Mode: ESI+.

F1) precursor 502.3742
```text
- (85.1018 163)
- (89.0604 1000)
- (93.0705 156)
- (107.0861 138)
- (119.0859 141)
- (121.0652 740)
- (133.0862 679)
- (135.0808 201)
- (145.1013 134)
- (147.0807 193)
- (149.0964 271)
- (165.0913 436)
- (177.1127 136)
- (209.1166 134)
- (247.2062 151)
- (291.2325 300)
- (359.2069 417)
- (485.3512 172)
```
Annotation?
Composition C27H52NO7+; not identified further. Retention time: 10.7 min.
Fragment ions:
  85.1018 = C6H13+
  93.0705 = C7H9+
  107.0861 = C8H11+
  119.0859 = C9H11+
  121.0652 = C8H9O+
  135.0808 = C9H11O+
  145.1013 = C11H13+
  147.0807 = C10H11O+
  149.0964 = C10H13O+
  165.0913 = C10H13O2+
  247.2062 = C17H27O+
  359.2069 = C18H31O7+
  485.3512 = C27H49O7+ (loss of NH3)

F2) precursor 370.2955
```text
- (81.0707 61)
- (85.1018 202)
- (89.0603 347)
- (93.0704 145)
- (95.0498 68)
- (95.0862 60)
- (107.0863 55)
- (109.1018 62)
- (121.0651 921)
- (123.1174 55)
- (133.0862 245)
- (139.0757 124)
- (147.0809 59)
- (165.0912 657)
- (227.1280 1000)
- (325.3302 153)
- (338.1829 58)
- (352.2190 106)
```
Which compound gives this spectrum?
C21H40NO4+; most likely C21H36O4 as [M+NH4]+. No structure assigned. Class: Phenol ethers. Retention time: 10.7 min.
Fragment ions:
  81.0707 = C6H9+
  85.1018 = C6H13+
  93.0704 = C7H9+
  95.0498 = C6H7O+
  95.0862 = C7H11+
  107.0863 = C8H11+
  109.1018 = C8H13+
  121.0651 = C8H9O+
  123.1174 = C9H15+
  139.0757 = C8H11O2+
  147.0809 = C10H11O+
  165.0912 = C10H13O2+
  227.1280 = C12H19O4+
Chance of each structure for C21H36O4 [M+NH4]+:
  CCCCCCC(C)(C)c1ccc(OCCOCCOCCO)cc1 (0.29)
  none of these (0.71)

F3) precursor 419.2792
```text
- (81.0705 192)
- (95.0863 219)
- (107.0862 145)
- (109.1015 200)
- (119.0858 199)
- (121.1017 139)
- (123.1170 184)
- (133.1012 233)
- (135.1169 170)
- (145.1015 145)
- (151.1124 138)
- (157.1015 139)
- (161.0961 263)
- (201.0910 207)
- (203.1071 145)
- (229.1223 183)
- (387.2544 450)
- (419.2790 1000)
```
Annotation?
Tentative composition C25H39O5+. Another ion of the same compound would help confirm this. Retention time: 10.7 min.
Fragment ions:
  81.0705 = C6H9+
  95.0863 = C7H11+
  107.0862 = C8H11+
  109.1015 = C8H13+
  119.0858 = C9H11+
  121.1017 = C9H13+
  123.1170 = C9H15+
  133.1012 = C10H13+
  135.1169 = C10H15+
  145.1015 = C11H13+
  151.1124 = C10H15O+
  157.1015 = C12H13+
  161.0961 = C11H13O+
  201.0910 = C13H13O2+
  203.1071 = C13H15O2+
  229.1223 = C15H17O2+
  387.2544 = C24H35O4+ (loss of CH4O)
  419.2790 = C25H39O5+ (precursor)

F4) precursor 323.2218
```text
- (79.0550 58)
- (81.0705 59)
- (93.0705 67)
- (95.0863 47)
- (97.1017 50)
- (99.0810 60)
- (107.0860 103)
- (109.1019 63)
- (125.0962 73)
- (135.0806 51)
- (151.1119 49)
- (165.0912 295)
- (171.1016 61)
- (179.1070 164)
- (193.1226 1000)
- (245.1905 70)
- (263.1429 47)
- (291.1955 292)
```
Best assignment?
C19H31O4+; most likely C19H30O4 as [M+H]+. No structure assigned. Retention time: 10.7 min.
Fragment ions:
  79.0550 = C6H7+
  81.0705 = C6H9+
  93.0705 = C7H9+
  95.0863 = C7H11+
  97.1017 = C7H13+
  99.0810 = C6H11O+
  107.0860 = C8H11+
  109.1019 = C8H13+
  125.0962 = C8H13O+
  135.0806 = C9H11O+
  151.1119 = C10H15O+
  165.0912 = C10H13O2+
  171.1016 = C9H15O3+
  179.1070 = C11H15O2+
  193.1226 = C12H17O2+
  245.1905 = C17H25O+ (loss of C2H6O3)
  291.1955 = C18H27O3+ (loss of CH4O)

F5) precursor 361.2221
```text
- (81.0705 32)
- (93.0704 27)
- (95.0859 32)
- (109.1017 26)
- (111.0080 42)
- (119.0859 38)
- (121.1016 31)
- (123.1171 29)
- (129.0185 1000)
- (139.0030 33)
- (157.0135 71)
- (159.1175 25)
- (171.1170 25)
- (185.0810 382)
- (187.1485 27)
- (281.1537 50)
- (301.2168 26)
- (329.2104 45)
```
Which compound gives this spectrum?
[M+H]+ of C18H32O7: Tributyl citrate, CCCCOC(=O)CC(O)(CC(=O)OCCCC)C(=O)OCCCC, or an isomer much like it. Class: Carboxylic acids and derivatives. Retention time: 10.8 min.
Fragment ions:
  111.0080 = C5H3O3+
  129.0185 = C5H5O4+
  157.0135 = C6H5O5+
  185.0810 = C9H13O4+
Chance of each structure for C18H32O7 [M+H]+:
  Tributyl citrate, CCCCOC(=O)CC(O)(CC(=O)OCCCC)C(=O)OCCCC (0.29)
  tris(2-methylpropyl) 2-hydroxypropane-1,2,3-tricarboxylate, CC(C)COC(=O)CC(O)(CC(=O)OCC(C)C)C(=O)OCC(C)C (0.04)
  none of these (0.67)

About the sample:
Source given for the study: environmental samples
Instrument: Q Exactive
Preparation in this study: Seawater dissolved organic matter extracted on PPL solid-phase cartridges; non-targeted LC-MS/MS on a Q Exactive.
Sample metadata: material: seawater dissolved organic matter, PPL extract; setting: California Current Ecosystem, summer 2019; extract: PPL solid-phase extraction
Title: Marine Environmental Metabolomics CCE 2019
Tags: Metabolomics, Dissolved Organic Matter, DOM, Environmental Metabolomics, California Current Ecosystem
